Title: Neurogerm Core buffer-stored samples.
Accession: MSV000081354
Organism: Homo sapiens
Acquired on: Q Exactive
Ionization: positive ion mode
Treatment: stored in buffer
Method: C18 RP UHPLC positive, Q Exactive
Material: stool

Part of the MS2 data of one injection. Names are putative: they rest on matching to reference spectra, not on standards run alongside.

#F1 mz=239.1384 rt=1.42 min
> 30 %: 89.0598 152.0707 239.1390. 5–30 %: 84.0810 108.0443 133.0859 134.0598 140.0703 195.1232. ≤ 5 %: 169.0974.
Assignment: Ion C12H19N2O3+, likely [M+H]+ of C12H18N2O3; structure open. Likely class: Pyridines and derivatives.
Assigned peaks: 84.0810 C5H10N+; 108.0443 C6H6NO+; 134.0598 C8H8NO+; 140.0703 C7H10NO2+ (loss of C5H9NO); 152.0707 C8H10NO2+ (loss of C4H9NO); 169.0974 C8H13N2O2+ (loss of C4H6O); 239.1390 C12H19N2O3+ (precursor)
Possible structures for C12H18N2O3 [M+H]+ (probability): CCCC(=O)NCc1c(CO)cnc(C)c1O (in silico) (0.07); Cc1ncc(CO)c(CNC(=O)C(C)C)c1O (0.05); none of these (0.88)

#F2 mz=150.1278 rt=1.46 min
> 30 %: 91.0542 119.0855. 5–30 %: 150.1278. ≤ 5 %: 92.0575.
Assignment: The ion is C10H16N+. Likely class: Benzene and substituted derivatives.
Assigned peaks: 91.0542 C7H7+ (loss of C3H9N); 119.0855 C9H11+ (loss of CH5N); 150.1278 C10H16N+ (precursor)

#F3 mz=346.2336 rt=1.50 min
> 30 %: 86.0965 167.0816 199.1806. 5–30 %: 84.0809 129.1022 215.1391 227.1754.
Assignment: Ion C16H32N3O5+, likely [M+H]+ of C16H31N3O5; structure open.
Assigned peaks: 84.0809 C5H10N+; 86.0965 C5H12N+; 129.1022 C6H13N2O+; 167.0816 C8H11N2O2+; 199.1806 C11H23N2O+; 215.1391 C10H19N2O3+; 227.1754 C12H23N2O2+

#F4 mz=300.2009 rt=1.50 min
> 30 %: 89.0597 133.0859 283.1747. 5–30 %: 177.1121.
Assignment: Best structure, with high confidence: Hexaethylene glycol, OCCOCCOCCOCCOCCOCCO (C12H26O7, [M+NH4]+). Likely class: Organooxygen compounds.
Assigned peaks: 89.0597 C4H9O2+ from *CCOCCO; 133.0859 C6H13O3+ from *CCOCCOCCO; 283.1747 C12H27O7+ (loss of NH3)
Possible structures for C12H26O7 [M+NH4]+ (probability): Hexaethylene glycol, OCCOCCOCCOCCOCCOCCO (0.94); none of these (0.06)

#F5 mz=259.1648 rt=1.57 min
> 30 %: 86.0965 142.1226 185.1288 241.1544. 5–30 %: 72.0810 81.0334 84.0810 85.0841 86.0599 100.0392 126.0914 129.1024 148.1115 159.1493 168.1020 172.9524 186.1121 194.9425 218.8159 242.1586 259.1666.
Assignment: Ion C12H23N2O4+, likely [M+H]+ of C12H22N2O4; structure open. Likely class: Carboxylic acids and derivatives.
Assigned peaks: 72.0810 C4H10N+; 81.0334 C5H5O+; 84.0810 C5H10N+; 86.0599 C4H8NO+; 86.0965 C5H12N+; 100.0392 C4H6NO2+; 126.0914 C7H12NO+; 129.1024 C6H13N2O+; 142.1226 C8H16NO+; 148.1115 C10H14N+; 159.1493 C8H19N2O+; 168.1020 C9H14NO2+ (loss of C3H9NO2); 185.1288 C9H17N2O2+ (loss of C3H6O2); 186.1121 C9H16NO3+ (loss of C3H7NO); 241.1544 C12H21N2O3+ (loss of H2O); 259.1666 C12H23N2O4+ (precursor)
Possible structures for C12H22N2O4 [M+H]+ (probability): CCC(=O)NCCCCCNC(=O)CCC(=O)O (in silico) (0.22); none of these (0.78)

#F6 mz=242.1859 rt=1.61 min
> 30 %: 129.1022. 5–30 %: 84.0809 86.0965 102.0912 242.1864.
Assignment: The ion is C12H24N3O2+. Likely class: Carboxylic acids and derivatives.
Assigned peaks: 84.0809 C5H10N+; 86.0965 C5H12N+; 102.0912 C5H12NO+; 129.1022 C6H13N2O+; 242.1864 C12H24N3O2+ (precursor)
Possible structures (probability): isoleucyl-lysine, CCC(C)C(N)C(=O)NC(CCCCN)C(=O)O as [M+H-H2O]+ (0.08); 3-(4-aminobutyl)-6-(2-methylpropyl)piperazine-2,5-dione, CC(C)CC1NC(=O)C(CCCCN)NC1=O as [M+H]+ (0.08); none of these (0.84)

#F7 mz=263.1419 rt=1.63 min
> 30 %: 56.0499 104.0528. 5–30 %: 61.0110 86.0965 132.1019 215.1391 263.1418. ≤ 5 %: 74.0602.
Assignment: Ion C11H23N2O3S+, likely [M+H]+ of C11H22N2O3S; structure open. Likely class: Carboxylic acids and derivatives.
Assigned peaks: 56.0499 C3H6N+; 61.0110 C2H5S+; 74.0602 C3H8NO+; 86.0965 C5H12N+; 104.0528 C4H10NS+; 132.1019 C6H14NO2+; 215.1391 C10H19N2O3+ (loss of CH4S); 263.1418 C11H23N2O3S+ (precursor)
Possible structures for C11H22N2O3S [M+H]+ (probability): methionylisoleucine, CCC(C)C(NC(=O)C(N)CCSC)C(=O)O (0.42); Met-Leu, CSCCC(N)C(=O)NC(CC(C)C)C(=O)O (0.17); none of these (0.41)

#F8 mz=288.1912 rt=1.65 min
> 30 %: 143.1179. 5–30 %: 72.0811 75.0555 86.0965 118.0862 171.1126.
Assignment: Ion C13H26N3O4+, likely [M+H]+ of C13H25N3O4; structure open.
Assigned peaks: 72.0811 C4H10N+; 75.0555 C2H7N2O+; 86.0965 C5H12N+; 118.0862 C5H12NO2+; 143.1179 C7H15N2O+; 171.1126 C8H15N2O2+
Possible structures for C13H25N3O4 [M+H]+ (probability): Gly-Ile-Val, CCC(C)C(NC(=O)CN)C(=O)NC(C(=O)O)C(C)C (0.23); Gly-Leu-Val, CC(C)CC(NC(=O)CN)C(=O)NC(C(=O)O)C(C)C (0.07); none of these (0.70)

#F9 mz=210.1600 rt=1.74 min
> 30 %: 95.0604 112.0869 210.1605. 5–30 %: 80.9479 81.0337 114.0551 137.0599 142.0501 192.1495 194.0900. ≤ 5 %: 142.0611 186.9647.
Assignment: Ion C11H20N3O+, likely [M+H]+ of C11H19N3O; structure open. Likely class: Fatty Acyls.
Assigned peaks: 81.0337 C5H5O+; 95.0604 C5H7N2+; 112.0869 C5H10N3+ (loss of C6H10O); 192.1495 C11H18N3+ (loss of H2O); 210.1605 C11H20N3O+ (precursor)

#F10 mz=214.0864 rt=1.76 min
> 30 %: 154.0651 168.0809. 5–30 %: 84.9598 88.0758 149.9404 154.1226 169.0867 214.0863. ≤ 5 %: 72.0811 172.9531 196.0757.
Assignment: The ion is C13H12NO2+.
Assigned peaks: 154.0651 C11H8N+ (loss of C2H4O2); 168.0809 C12H10N+ (loss of CH2O2); 196.0757 C13H10NO+ (loss of H2O); 214.0863 C13H12NO2+ (precursor)

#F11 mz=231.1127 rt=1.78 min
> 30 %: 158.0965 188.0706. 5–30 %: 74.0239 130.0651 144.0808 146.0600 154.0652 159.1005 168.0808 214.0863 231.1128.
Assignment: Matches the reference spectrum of Tetrahydroharman-3-carboxylic acid. Formula C13H14N2O2, ion [M+H]+, structure CC1NC(C(=O)O)Cc2c1[nH]c1ccccc21. Regioisomers cannot be ruled out by MS2. Compound class: Harmala alkaloids.
Assigned peaks: 74.0239 C2H4NO2+; 130.0651 C9H8N+ indolylmethyl (quinolinium); 144.0808 C10H10N+ (loss of C3H5NO2); 146.0600 C9H8NO+ (loss of C4H7NO); 154.0652 C11H8N+ (loss of C2H7NO2); 158.0965 C11H12N+ (loss of C2H3NO2); 168.0808 C12H10N+ (loss of CH5NO2); 188.0706 C11H10NO2+ (loss of C2H5N); 214.0863 C13H12NO2+ (loss of NH3); 231.1128 C13H15N2O2+ (precursor)

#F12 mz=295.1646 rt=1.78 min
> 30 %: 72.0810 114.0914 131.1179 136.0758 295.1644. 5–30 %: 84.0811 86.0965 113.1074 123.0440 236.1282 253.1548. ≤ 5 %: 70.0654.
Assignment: The ion is C15H23N2O4+. Likely class: Phenols.
Assigned peaks: 70.0654 C4H8N+; 72.0810 C4H10N+; 84.0811 C5H10N+; 86.0965 C5H12N+; 113.1074 C6H13N2+; 114.0914 C6H12NO+; 123.0440 C7H7O2+; 131.1179 C6H15N2O+; 136.0758 C8H10NO+; 236.1282 C13H18NO3+ (loss of C2H5NO); 253.1548 C13H21N2O3+ (loss of C2H2O); 295.1644 C15H23N2O4+ (precursor)

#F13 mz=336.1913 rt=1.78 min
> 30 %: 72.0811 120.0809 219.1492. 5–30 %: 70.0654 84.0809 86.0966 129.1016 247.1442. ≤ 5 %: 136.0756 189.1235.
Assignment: Ion C17H26N3O4+, likely [M+H]+ of C17H25N3O4; structure open.
Assigned peaks: 70.0654 C4H8N+; 72.0811 C4H10N+; 84.0809 C5H10N+; 86.0966 C5H12N+; 120.0809 C8H10N+; 129.1016 C6H13N2O+; 136.0756 C8H10NO+; 189.1235 C8H17N2O3+; 219.1492 C13H19N2O+; 247.1442 C14H19N2O2+ (loss of C3H7NO2)
Possible structures for C17H25N3O4 [M+H]+ (probability): Phe-Val-Ala, CC(NC(=O)C(NC(=O)C(N)Cc1ccccc1)C(C)C)C(=O)O (0.45); Phe-Ala-Val, CC(NC(=O)C(N)Cc1ccccc1)C(=O)NC(C(=O)O)C(C)C (0.08); none of these (0.47)

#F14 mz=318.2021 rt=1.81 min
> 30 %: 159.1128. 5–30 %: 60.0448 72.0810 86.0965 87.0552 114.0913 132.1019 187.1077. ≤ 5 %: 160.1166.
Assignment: Ion C14H28N3O5+, likely [M+H]+ of C14H27N3O5; structure open. Likely class: Carboxylic acids and derivatives.
Assigned peaks: 60.0448 C2H6NO+; 72.0810 C4H10N+; 86.0965 C5H12N+; 87.0552 C3H7N2O+; 114.0913 C6H12NO+; 132.1019 C6H14NO2+; 159.1128 C7H15N2O2+; 187.1077 C8H15N2O3+
Possible structures for C14H27N3O5 [M+H]+ (probability): Ser-Val-Leu, CC(C)CC(NC(=O)C(NC(=O)C(N)CO)C(C)C)C(=O)O (0.15); Ser-Val-Ile, CCC(C)C(NC(=O)C(NC(=O)C(N)CO)C(C)C)C(=O)O (0.12); none of these (0.73)

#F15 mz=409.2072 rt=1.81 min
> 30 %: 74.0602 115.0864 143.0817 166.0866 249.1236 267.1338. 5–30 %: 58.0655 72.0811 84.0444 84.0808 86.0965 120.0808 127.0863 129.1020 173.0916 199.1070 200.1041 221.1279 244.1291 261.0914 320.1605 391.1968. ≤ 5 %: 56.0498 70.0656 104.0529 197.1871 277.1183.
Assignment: Ion C19H29N4O6+, likely [M+H]+ of C19H28N4O6; structure open.
Assigned peaks: 56.0498 C3H6N+; 58.0655 C3H8N+; 70.0656 C4H8N+; 72.0811 C4H10N+; 74.0602 C3H8NO+; 84.0444 C4H6NO+; 84.0808 C5H10N+; 86.0965 C5H12N+; 115.0864 C5H11N2O+; 120.0808 C8H10N+; 127.0863 C6H11N2O+; 129.1020 C6H13N2O+; 143.0817 C6H11N2O2+; 166.0866 C9H12NO2+; 173.0916 C7H13N2O3+; 199.1070 C9H15N2O3+; 221.1279 C12H17N2O2+; 244.1291 C10H18N3O4+; 249.1236 C13H17N2O3+; 267.1338 C13H19N2O4+; 277.1183 C14H17N2O4+; 320.1605 C16H22N3O4+ (loss of C3H7NO2); 391.1968 C19H27N4O5+ (loss of H2O)
Possible structures for C19H28N4O6 [M+H]+ (probability): CC(N)C(=O)NC(C)C(=O)NC(C(=O)NC(Cc1ccccc1)C(=O)O)C(C)O (in silico) (0.22); none of these (0.78)

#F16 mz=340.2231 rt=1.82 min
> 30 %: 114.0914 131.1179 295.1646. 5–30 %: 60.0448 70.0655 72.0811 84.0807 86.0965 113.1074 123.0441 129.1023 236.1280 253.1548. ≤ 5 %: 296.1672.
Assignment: Ion C17H30N3O4+, likely [M+NH4]+ of C17H26N2O4; structure open.
Assigned peaks: 60.0448 C2H6NO+; 70.0655 C4H8N+; 72.0811 C4H10N+; 84.0807 C5H10N+; 86.0965 C5H12N+; 113.1074 C6H13N2+; 114.0914 C6H12NO+; 123.0441 C7H7O2+; 129.1023 C6H13N2O+; 131.1179 C6H15N2O+; 236.1280 C13H18NO3+; 253.1548 C13H21N2O3+ (loss of C4H9NO); 295.1646 C15H23N2O4+ (loss of C2H7N)

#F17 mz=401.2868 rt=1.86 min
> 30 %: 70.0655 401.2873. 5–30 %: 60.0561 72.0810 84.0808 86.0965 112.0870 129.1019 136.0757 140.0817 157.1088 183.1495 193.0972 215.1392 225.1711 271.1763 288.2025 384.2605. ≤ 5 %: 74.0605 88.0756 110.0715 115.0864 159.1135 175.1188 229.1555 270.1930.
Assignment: Ion C18H37N6O4+, likely [M+H]+ of C18H36N6O4; structure open. Likely class: Polypeptides.
Assigned peaks: 70.0655 C4H8N+; 72.0810 C4H10N+; 74.0605 C3H8NO+; 84.0808 C5H10N+; 86.0965 C5H12N+; 88.0756 C4H10NO+; 110.0715 C5H8N3+; 112.0870 C5H10N3+; 115.0864 C5H11N2O+; 129.1019 C6H13N2O+; 136.0757 C8H10NO+; 140.0817 C6H10N3O+; 157.1088 C6H13N4O+; 175.1188 C6H15N4O2+; 183.1495 C10H19N2O+; 193.0972 C10H13N2O2+; 215.1392 C10H19N2O3+; 225.1711 C11H21N4O+; 229.1555 C11H21N2O3+; 270.1930 C12H24N5O2+; 271.1763 C12H23N4O3+; 288.2025 C12H26N5O3+; 384.2605 C18H34N5O4+ (loss of NH3); 401.2873 C18H37N6O4+ (precursor)

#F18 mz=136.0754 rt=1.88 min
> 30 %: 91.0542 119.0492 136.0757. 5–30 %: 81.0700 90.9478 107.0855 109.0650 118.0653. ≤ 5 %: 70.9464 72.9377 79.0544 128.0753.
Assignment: The ion is C8H10NO+.
Assigned peaks: 79.0544 C6H7+ (loss of C2H3NO); 81.0700 C6H9+ (loss of C2HNO); 91.0542 C7H7+ (loss of CH3NO); 109.0650 C7H9O+ (loss of HCN); 118.0653 C8H8N+ (loss of H2O); 119.0492 C8H7O+ (loss of NH3); 136.0757 C8H10NO+ (precursor)
